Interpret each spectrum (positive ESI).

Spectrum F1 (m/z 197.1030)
strong (>30%): 179.093 [C8H11N4O+ loss of H2O] 137.082 [C6H9N4+ loss of C2H4O2] 155.093 [C6H11N4O+ loss of C2H2O] 113.082 [C4H9N4+ loss of C4H4O2]
medium (5-30%): 197.106 [C8H13N4O2+ (precursor)] 153.114 [C7H13N4+ loss of CO2] 100.077 180.099 83.087 95.087
Result: C8H13N4O2+; most likely C8H12N4O2 as [M+H]+. No structure assigned. Retention time: 4.4 min.

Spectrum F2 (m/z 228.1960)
strong (>30%): 95.086 [C7H11+ loss of C6H15NO2] 175.148 [C13H19+ loss of 2 H2O + NH3] 109.101 [C8H13+ loss of C5H13NO2] 193.159 [C13H21O+ loss of H2O + NH3] 81.070 [C6H9+ loss of C7H17NO2] 83.087 97.102 [C7H13+ loss of C6H13NO2]
medium (5-30%): 133.101 [C10H13+ loss of C3H13NO2] 228.198 [C13H26NO2+ (precursor)] 147.117 [C11H15+ loss of C2H11NO2]
Result: Ion formula C13H26NO2+; adduct and structure open. Class: Fatty Acyls. Retention time: 4.5 min.

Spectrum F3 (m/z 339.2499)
strong (>30%): 339.250 [C18H36NaO4+ (precursor)]
medium (5-30%): 89.061 103.077 [C5H11O2+] 305.215 133.087
weak (<5%): 225.893 141.837 138.953
Result: C18H36NaO4+; most likely C18H36O4 as [M+Na]+. No structure assigned. Class: Fatty Acyls. This ion alone may not settle the call. Retention time: 5.1 min.

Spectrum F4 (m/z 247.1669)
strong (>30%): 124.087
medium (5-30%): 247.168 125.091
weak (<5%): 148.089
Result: Ion formula C14H24NaO2+; adduct and structure open. This ion alone may not settle the call. Retention time: 6.0 min.

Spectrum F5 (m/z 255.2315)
strong (>30%): 83.086 [C6H11+ loss of C10H20O2] 219.211 97.102 [C7H13+ loss of C9H18O2] 135.117 [C10H15+ loss of C6H16O2] 149.132 81.070 [C6H9+ loss of C10H22O2] 95.086 [C7H11+ loss of C9H20O2] 121.101 [C9H13+ loss of C7H18O2] 109.101 [C8H13+ loss of C8H18O2] 107.086 [C8H11+ loss of C8H20O2]
Result: Ion formula C16H31O2+; adduct and structure open. Class: Fatty Acyls. Retention time: 6.1 min.

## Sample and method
Organism: Homo sapiens
Acquired on: Q Exactive
Preparation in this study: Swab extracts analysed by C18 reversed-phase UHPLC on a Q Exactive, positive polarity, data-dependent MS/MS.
Study design: Swabs from human lips, tongue and teeth were profiled by LC-MS/MS to build a 3D spatial map of mouth metabolites.
Method: C18 RP-UHPLC, Q Exactive, positive mode
Material: mouth swab
Project: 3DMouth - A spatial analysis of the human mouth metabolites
